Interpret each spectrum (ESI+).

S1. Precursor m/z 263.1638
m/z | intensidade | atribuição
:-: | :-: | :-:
147.0799 | 0.065 | C10H11O+ loss of C6H12O2
157.1004 | 0.029 | C12H13+ loss of C4H10O3
159.1160 | 0.029 | C12H15+ loss of C4H8O3
161.0958 | 0.067 | C11H13O+ loss of C5H10O2
175.1110 | 0.035 | C12H15O+ loss of C4H8O2
185.1321 | 0.029 | C14H17+ loss of C2H6O3
189.0905 | 0.090 | C12H13O2+ loss of C4H10O
189.1266 | 0.037 | C13H17O+ loss of C3H6O2
203.0700 | 0.053 | 
203.1062 | 0.126 | C13H15O2+ loss of C3H8O
203.1423 | 0.102 | C14H19O+ loss of C2H4O2
207.1011 | 0.076 | C12H15O3+ loss of C4H8
217.1223 | 0.063 | C14H17O2+ loss of C2H6O
217.1577 | 0.040 | C15H21O+ loss of CH2O2
221.1146 | 0.034 | 
231.1003 | 0.068 | 
235.1117 | 0.042 | 
235.1319 | 0.029 | C14H19O3+ loss of C2H4
235.1512 | 0.030 | 
245.1163 | 0.059 | 
245.1526 | 0.096 | C16H21O2+ loss of H2O
263.1618 | 1.000 | C16H23O3+ (precursor)
Composition C16H23O3+; not identified further. Elutes at 399 s.

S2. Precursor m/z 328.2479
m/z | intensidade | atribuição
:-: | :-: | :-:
81.0694 | 0.011 | 
95.0850 | 0.019 | 
98.0959 | 0.019 | 
99.0800 | 0.019 | 
123.0800 | 0.028 | C8H11O+
135.1164 | 0.035 | C10H15+ loss of C8H19NO4
140.1066 | 0.254 | C8H14NO+ loss of C10H20O3
141.0905 | 0.054 | 
141.1101 | 0.018 | 
153.1269 | 0.019 | 
158.1171 | 1.000 | C8H16NO2+ loss of C10H18O2
159.1026 | 0.011 | 
159.1205 | 0.066 | 
176.1276 | 0.690 | C8H18NO3+ loss of C10H16O
177.1311 | 0.048 | 
310.2368 | 0.119 | C18H32NO3+ loss of H2O
311.2415 | 0.020 | 
328.2473 | 0.184 | C18H34NO4+ (precursor)
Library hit: CC(C)CC1NC(=O)CCCCCCCC(C)OC(=O)CC1O; C18H33NO4; [M+H]+. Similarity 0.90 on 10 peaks. Elutes at 471 s.

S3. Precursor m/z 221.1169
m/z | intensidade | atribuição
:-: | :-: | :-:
57.0696 | 0.014 | 
137.0594 | 0.015 | 
161.0957 | 0.021 | 
165.0542 | 0.547 | C9H9O3+ loss of C4H8
166.0575 | 0.010 | 
175.1115 | 0.015 | 
179.1062 | 0.396 | C11H15O2+ loss of C2H2O
180.1093 | 0.008 | 
193.1219 | 0.028 | C12H17O2+ loss of CO
203.1062 | 0.069 | C13H15O2+ loss of H2O
221.1166 | 1.000 | C13H17O3+ (precursor)
Composition C13H17O3+; not identified further. Elutes at 566 s.

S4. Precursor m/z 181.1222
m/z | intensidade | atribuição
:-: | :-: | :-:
95.0850 | 0.009 | C7H11+ loss of C4H6O2
107.0851 | 0.015 | C8H11+ loss of C3H6O2
121.0644 | 0.012 | 
121.1008 | 0.019 | C9H13+ loss of C2H4O2
123.0803 | 0.006 | C8H11O+ loss of C3H6O
125.0593 | 0.013 | C7H9O2+ loss of C4H8
135.0800 | 0.006 | 
135.1165 | 0.052 | C10H15+ loss of CH2O2
139.0750 | 0.016 | C8H11O2+ loss of C3H6
145.1007 | 0.009 | C11H13+ loss of 2 H2O
149.0594 | 0.007 | 
153.0905 | 0.006 | 
163.0757 | 0.005 | 
163.1114 | 0.073 | C11H15O+ loss of H2O
166.0774 | 0.010 | 
181.1218 | 1.000 | C11H17O2+ (precursor)
[M+H]+ of C11H16O2. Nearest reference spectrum Dihydroactinidiolide, CC1(C)CCCC2(C)OC(=O)C=C12; the fit is partial, so an isomer is as likely. (Organoheterocyclic compounds / Benzofurans). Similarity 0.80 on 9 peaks. Elutes at 412 s.

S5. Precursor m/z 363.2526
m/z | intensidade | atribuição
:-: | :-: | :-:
99.0798 | 0.033 | C6H11O+
102.0542 | 0.029 | 
119.0845 | 0.023 | C9H11+
121.1008 | 0.049 | C9H13+
123.0801 | 0.025 | C8H11O+
145.1010 | 0.040 | C11H13+
147.0793 | 0.023 | C10H11O+
151.1110 | 0.056 | C10H15O+
159.1163 | 0.034 | C12H15+
171.1162 | 0.028 | C13H15+ loss of C9H20O4
173.0947 | 0.024 | C12H13O+ loss of C10H22O3
173.1318 | 0.035 | C13H17+ loss of C9H18O4
187.1476 | 0.209 | C14H19+ loss of C8H16O4
191.1429 | 0.022 | C13H19O+ loss of C9H16O3
203.1422 | 0.025 | C14H19O+ loss of C8H16O3
215.1422 | 0.137 | C15H19O+ loss of C7H16O3
233.1528 | 0.132 | C15H21O2+ loss of C7H14O2
271.1685 | 0.031 | 
289.1784 | 0.035 | C18H25O3+ loss of C4H10O
307.1120 | 0.026 | 
331.1891 | 0.031 | 
363.2504 | 1.000 | C22H35O4+ (precursor)
Composition C22H35O4+; not identified further. Elutes at 539 s.

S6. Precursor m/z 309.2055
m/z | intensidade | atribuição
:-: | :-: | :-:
83.0852 | 0.012 | 
85.0279 | 0.138 | C4H5O2+
87.0435 | 0.013 | 
115.0385 | 0.340 | C5H7O3+ loss of C13H22O
121.1008 | 0.022 | 
133.1008 | 0.035 | 
161.0957 | 0.032 | 
165.0542 | 0.087 | C9H9O3+ loss of C9H20O
175.1113 | 0.060 | C12H15O+ loss of C6H14O3
179.1061 | 0.041 | C11H15O2+ loss of C7H14O2
193.1218 | 0.121 | C12H17O2+ loss of C6H12O2
197.0804 | 0.046 | C10H13O4+ loss of C8H16
203.1062 | 0.056 | 
221.1166 | 1.000 | C13H17O3+ loss of C5H12O
222.1199 | 0.083 | 
239.1268 | 0.017 | 
249.1844 | 0.033 | 
253.1428 | 0.733 | C14H21O4+ loss of C4H8
254.1462 | 0.074 | 
263.1999 | 0.011 | 
277.1792 | 0.047 | C17H25O3+ loss of CH4O
309.2061 | 0.157 | C18H29O4+ (precursor)
Composition C18H29O4+; not identified further. Elutes at 561 s.

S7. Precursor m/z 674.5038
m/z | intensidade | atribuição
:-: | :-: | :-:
57.0338 | 0.062 | C3H5O+
59.0493 | 0.721 | C3H7O+
73.0648 | 0.048 | C4H9O+
99.0803 | 0.065 | C6H11O+
101.0961 | 0.043 | C6H13O+
104.1065 | 0.072 | 
115.0744 | 0.110 | C6H11O2+
117.0904 | 1.000 | C6H13O2+
131.0697 | 0.060 | C6H11O3+
145.0857 | 0.088 | C7H13O3+
175.1320 | 0.258 | C9H19O3+
187.1738 | 0.028 | 
220.0295 | 0.029 | 
233.1745 | 0.082 | C12H25O4+
309.2326 | 0.029 | 
355.1473 | 0.027 | 
495.3039 | 0.031 | 
507.4080 | 0.028 | 
508.3277 | 0.058 | 
546.3831 | 0.073 | 
563.4933 | 0.026 | 
672.2012 | 0.028 | 
PPG (11), CC(O)COC(C)COC(C)COC(C)COC(C)COC(C)COC(C)COC(C)COC(C)COC(C)COC(C)CO; C33H68O12, [M+NH4]+. No standard was run. Class: Organooxygen compounds. Elutes at 522 s.
Chance of each structure for C33H68O12 [M+NH4]+: PPG (11), CC(O)COC(C)COC(C)COC(C)COC(C)COC(C)COC(C)COC(C)COC(C)COC(C)COC(C)CO: 90% | not listed: 10%

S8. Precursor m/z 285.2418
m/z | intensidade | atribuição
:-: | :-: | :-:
57.0701 | 0.052 | C4H9+
69.0695 | 0.040 | C5H9+
71.0851 | 0.096 | C5H11+
81.0694 | 0.064 | C6H9+
83.0849 | 0.031 | C6H11+
85.1007 | 0.098 | C6H13+
95.0850 | 0.147 | C7H11+ loss of C10H22O3
97.1007 | 0.039 | C7H13+ loss of C10H20O3
109.1006 | 0.090 | C8H13+ loss of C9H20O3
111.1164 | 0.035 | C8H15+ loss of C9H18O3
123.1162 | 0.055 | C9H15+ loss of C8H18O3
211.1118 | 0.030 | 
211.1477 | 0.031 | 
211.2052 | 0.067 | C14H27O+ loss of C3H6O2
225.0907 | 0.032 | 
225.1275 | 0.064 | 
229.2154 | 0.116 | C14H29O2+ loss of C3H4O
243.1374 | 0.039 | 
257.1528 | 0.039 | 
267.1392 | 0.039 | 
267.1738 | 0.042 | 
285.2416 | 1.000 | C17H33O3+ (precursor)
Composition C17H33O3+; not identified further. Elutes at 513 s.

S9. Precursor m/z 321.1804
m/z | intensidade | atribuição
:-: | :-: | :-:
97.0643 | 0.055 | C6H9O+
108.0440 | 0.016 | 
122.0596 | 0.071 | C7H8NO+ loss of C10H17NO3
138.0910 | 0.170 | C8H12NO+ loss of C9H13NO3
140.1066 | 0.118 | C8H14NO+ loss of C9H11NO3
150.0546 | 0.438 | C8H8NO2+ loss of C9H17NO2
151.0579 | 0.030 | 
152.0701 | 0.062 | C8H10NO2+ loss of C9H15NO2
164.0702 | 0.118 | C9H10NO2+ loss of C8H15NO2
230.1171 | 0.060 | C14H16NO2+ loss of C3H9NO2
244.1326 | 0.150 | C15H18NO2+ loss of C2H7NO2
245.1360 | 0.020 | 
271.1440 | 0.019 | 
272.1275 | 0.675 | C16H18NO3+ loss of CH7NO
273.1308 | 0.104 | 
276.1587 | 0.023 | 
289.1540 | 1.000 | C16H21N2O3+ loss of CH4O
290.1574 | 0.152 | 
303.1697 | 0.025 | 
304.1532 | 0.126 | C17H22NO4+ loss of NH3
305.1568 | 0.021 | 
321.1807 | 0.068 | C17H25N2O4+ (precursor)
C17H25N2O4+; most likely C17H24N2O4 as [M+H]+. No structure assigned. Elutes at 353 s.

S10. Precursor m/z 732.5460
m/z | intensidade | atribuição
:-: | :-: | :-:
57.0331 | 0.034 | 
59.0487 | 0.804 | C3H7O+
73.0643 | 0.139 | C4H9O+
87.0436 | 0.051 | C4H7O2+
97.0642 | 0.025 | 
99.0794 | 0.063 | C6H11O+
101.0952 | 0.058 | C6H13O+
115.0750 | 0.092 | C6H11O2+
117.0542 | 0.092 | C5H9O3+
117.0904 | 1.000 | C6H13O2+
131.0695 | 0.040 | C6H11O3+
145.0851 | 0.209 | C7H13O3+
170.1686 | 0.023 | 
172.1317 | 0.023 | 
175.1323 | 0.251 | C9H19O3+
184.0724 | 0.049 | 
223.8158 | 0.021 | 
233.1732 | 0.085 | C12H25O4+
348.4160 | 0.024 | 
388.1834 | 0.026 | 
483.1700 | 0.031 | 
506.1809 | 0.021 | 
PPG (12), CC(O)COC(C)COC(C)COC(C)COC(C)COC(C)COC(C)COC(C)COC(C)COC(C)COC(C)COC(C)CO; C36H74O13, [M+NH4]+. No standard was run. Class: Organooxygen compounds. Elutes at 542 s.
Chance of each structure for C36H74O13 [M+NH4]+: PPG (12), CC(O)COC(C)COC(C)COC(C)COC(C)COC(C)COC(C)COC(C)COC(C)COC(C)COC(C)COC(C)CO: 91% | not listed: 9%

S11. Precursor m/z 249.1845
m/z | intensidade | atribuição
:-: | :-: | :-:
57.0695 | 0.006 | 
137.0592 | 0.011 | 
189.1276 | 0.006 | 
193.1218 | 0.300 | C12H17O2+ loss of C4H8
231.1733 | 0.005 | 
249.1841 | 1.000 | C16H25O2+ (precursor)
Composition C16H25O2+; not identified further. Elutes at 564 s.

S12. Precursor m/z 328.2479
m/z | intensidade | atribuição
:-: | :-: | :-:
88.0390 | 0.016 | 
95.0852 | 0.056 | 
98.0961 | 0.053 | 
99.0801 | 0.016 | 
112.1117 | 0.021 | C7H14N+
116.1066 | 0.022 | C6H14NO+
123.0801 | 0.103 | C8H11O+
135.1165 | 0.034 | C10H15+ loss of C8H19NO4
140.1067 | 0.289 | C8H14NO+ loss of C10H20O3
141.0907 | 0.240 | 
141.1101 | 0.034 | 
142.0940 | 0.027 | 
153.1271 | 0.026 | 
158.1172 | 1.000 | C8H16NO2+ loss of C10H18O2
159.1207 | 0.107 | 
173.0782 | 0.059 | 
176.1278 | 0.515 | C8H18NO3+ loss of C10H16O
177.1313 | 0.057 | 
310.2370 | 0.035 | C18H32NO3+ loss of H2O
311.2200 | 0.084 | 
312.2247 | 0.033 | 
328.2477 | 0.585 | C18H34NO4+ (precursor)
Level 2: C18H33NO4 | [M+H]+ | CC(C)CC1NC(=O)CCCCCCCC(C)OC(=O)CC1O No standard was run, so an isomer is possible. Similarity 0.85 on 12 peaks. Elutes at 401 s.

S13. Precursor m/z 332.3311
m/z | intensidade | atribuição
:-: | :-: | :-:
58.0648 | 0.006 | C3H8N+
91.0538 | 0.068 | C7H7+
240.2682 | 0.126 | C16H34N+ loss of C7H8
241.2715 | 0.021 | 
332.3305 | 1.000 | C23H42N+ (precursor)
Benzyl-dimethyl-tetradecylammonium, CCCCCCCCCCCCCC[N+](C)(C)Cc1ccccc1 or a close isomer (C23H42N, [M]+). Class: Benzene and substituted derivatives. Elutes at 556 s.
Chance of each structure for C23H42N [M]+: Benzyl-dimethyl-tetradecylammonium, CCCCCCCCCCCCCC[N+](C)(C)Cc1ccccc1: 95% | not listed: 5%

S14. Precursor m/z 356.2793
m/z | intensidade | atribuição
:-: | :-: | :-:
58.0648 | 0.126 | C3H8N+
81.0695 | 0.014 | C6H9+
84.0804 | 0.020 | C5H10N+
123.1164 | 0.155 | C9H15+
124.1197 | 0.015 | 
140.1430 | 0.119 | C9H18N+
141.1466 | 0.009 | 
217.1429 | 0.033 | C11H21O4+ loss of C9H17N
297.1511 | 0.006 | 
356.2789 | 1.000 | C20H38NO4+ (precursor)
Composition C20H38NO4+; not identified further. Class: Fatty Acyls. Elutes at 390 s.

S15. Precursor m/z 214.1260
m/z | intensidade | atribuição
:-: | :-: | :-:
57.0696 | 0.031 | C4H9+ (*CCCC)
71.0852 | 0.077 | C5H11+ (*CCCCC)
102.0004 | 0.759 | C3H4NOS+ loss of C8H16
214.1257 | 1.000 | C11H20NOS+ (precursor)
Octhilinone, CCCCCCCCn1sccc1=O; C11H19NOS, [M+H]+. No standard was run. Elutes at 498 s.
Chance of each structure for C11H19NOS [M+H]+: Octhilinone, CCCCCCCCn1sccc1=O: 97% | not listed: 3%

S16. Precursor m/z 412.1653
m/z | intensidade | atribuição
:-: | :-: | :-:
91.0539 | 0.020 | C7H7+ benzyl/tropylium
107.0488 | 0.184 | C7H7O+ hydroxybenzyl
108.0521 | 0.013 | 
200.0816 | 0.012 | C11H10N3O+
261.1018 | 0.049 | C17H13N2O+ (*c1ncc(-c2ccc(O)cc2)nc1Cc1ccccc1)
262.1053 | 0.008 | 
278.1282 | 0.612 | C17H16N3O+ loss of C8H6O2
279.1320 | 0.107 | 
288.1126 | 0.102 | C18H14N3O+ loss of C7H8O2
289.1159 | 0.020 | 
334.1176 | 0.008 | C19H16N3O3+ (*Cc1nc(-c2ccc(O)cc2)cnc1N=C(O)Cc1ccc(O)cc1)
394.1545 | 0.031 | C25H20N3O2+ loss of H2O
395.1565 | 0.010 | 
412.1648 | 1.000 | C25H22N3O3+ (precursor)
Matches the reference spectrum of Coelenteramide. Formula C25H21N3O3, ion [M+H]+, structure c1cc(CC(O)=Nc2ncc(-c3ccc(O)cc3)nc2Cc2ccccc2)ccc1O. A positional isomer or stereoisomer could give the same spectrum. Class: Benzenoids > Benzene and substituted derivatives. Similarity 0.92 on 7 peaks. Elutes at 411 s.

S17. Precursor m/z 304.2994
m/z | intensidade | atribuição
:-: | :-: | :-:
58.0648 | 0.005 | C3H8N+
91.0538 | 0.069 | C7H7+
212.2369 | 0.123 | C14H30N+ loss of C7H8
213.2404 | 0.017 | 
304.2992 | 1.000 | C21H38N+ (precursor)
Benzododecinium, CCCCCCCCCCCC[N+](C)(C)Cc1ccccc1 or a close isomer (C21H38N, [M]+). Class: Benzene and substituted derivatives. Elutes at 528 s.
Chance of each structure for C21H38N [M]+: Benzododecinium, CCCCCCCCCCCC[N+](C)(C)Cc1ccccc1: 97% | not listed: 3%

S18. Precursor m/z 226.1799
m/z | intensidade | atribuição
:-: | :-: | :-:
81.0694 | 0.056 | C6H9+ loss of C7H15NO2
83.0850 | 0.045 | C6H11+ loss of C7H13NO2
95.0850 | 0.054 | C7H11+ loss of C6H13NO2
97.0644 | 0.019 | C6H9O+ loss of C7H15NO
97.1007 | 0.047 | C7H13+ loss of C6H11NO2
100.0749 | 0.017 | C5H10NO+ loss of C8H14O
107.0849 | 0.039 | C8H11+ loss of C5H13NO2
109.1005 | 0.018 | C8H13+ loss of C5H11NO2
111.0798 | 0.030 | C7H11O+ loss of C6H13NO
114.0907 | 0.026 | C6H12NO+ loss of C7H12O
121.1007 | 0.038 | C9H13+ loss of C4H11NO2
124.1115 | 0.027 | C8H14N+ loss of C5H10O2
138.1271 | 0.021 | C9H16N+ loss of C4H8O2
163.1476 | 0.226 | C12H19+ loss of CH5NO2
173.1320 | 0.062 | C13H17+ loss of 2 H2O + NH3
180.1741 | 0.406 | C12H22N+ loss of CH2O2
181.1581 | 0.111 | C12H21O+ loss of CH3NO
190.1584 | 0.025 | C13H20N+ loss of 2 H2O
198.1846 | 0.149 | C12H24NO+ loss of CO
208.1687 | 0.077 | C13H22NO+ loss of H2O
209.1525 | 0.019 | C13H21O2+ loss of NH3
226.1795 | 1.000 | C13H24NO2+ (precursor)
Composition C13H24NO2+; not identified further. Elutes at 478 s.

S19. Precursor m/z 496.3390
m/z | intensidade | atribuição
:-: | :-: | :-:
52.9551 | 0.015 | 
58.0244 | 0.016 | 
59.0317 | 0.015 | 
68.0093 | 0.015 | 
86.0961 | 0.047 | C5H12N+
100.0985 | 0.016 | 
104.1064 | 0.354 | C5H14NO+
118.9193 | 0.018 | 
133.8503 | 0.016 | 
184.0725 | 1.000 | C5H15NO4P+
185.0264 | 0.016 | 
186.0657 | 0.018 | 
188.9384 | 0.020 | 
210.0622 | 0.018 | 
219.7539 | 0.016 | 
245.9901 | 0.018 | 
313.2736 | 0.030 | 
416.2237 | 0.016 | 
471.3837 | 0.016 | 
478.3251 | 0.042 | 
496.3359 | 0.235 | C24H51NO7P+ (precursor)
[M+H]+ of LPC 16:0, C24H50NO7P (rule-based lipid annotation). Elutes at 560 s.

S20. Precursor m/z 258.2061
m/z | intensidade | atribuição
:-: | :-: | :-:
81.0695 | 0.015 | 
83.0850 | 0.011 | 
95.0850 | 0.018 | 
97.1008 | 0.014 | 
107.0851 | 0.017 | 
121.1009 | 0.013 | 
163.1477 | 0.153 | C12H19+ loss of C2H9NO3
173.1321 | 0.061 | C13H17+ loss of CH11NO3
180.1743 | 0.109 | C12H22N+ loss of C2H6O3
181.1582 | 0.118 | C12H21O+ loss of C2H7NO2
191.1425 | 0.024 | 
198.1848 | 0.063 | C12H24NO+ loss of C2H4O2
208.1689 | 0.055 | C13H22NO+ loss of CH6O2
209.1530 | 0.025 | 
213.1843 | 0.020 | 
226.1796 | 1.000 | C13H24NO2+ loss of CH4O
227.1637 | 0.034 | 
C14H28NO3+; most likely C14H27NO3 as [M+H]+. No structure assigned. Class: Fatty Acyls. Elutes at 478 s.
Chance of each structure for C14H27NO3 [M+H]+: COC(=O)CCCCCCCCCCCC(N)=O (in silico): 9% | 14-amino-14-oxotetradecanoic acid, NC(=O)CCCCCCCCCCCCC(=O)O (in silico): 3% | not listed: 88%

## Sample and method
Source given for the study: environmental samples
Instrument: LTQ Orbitrap Elite
Material: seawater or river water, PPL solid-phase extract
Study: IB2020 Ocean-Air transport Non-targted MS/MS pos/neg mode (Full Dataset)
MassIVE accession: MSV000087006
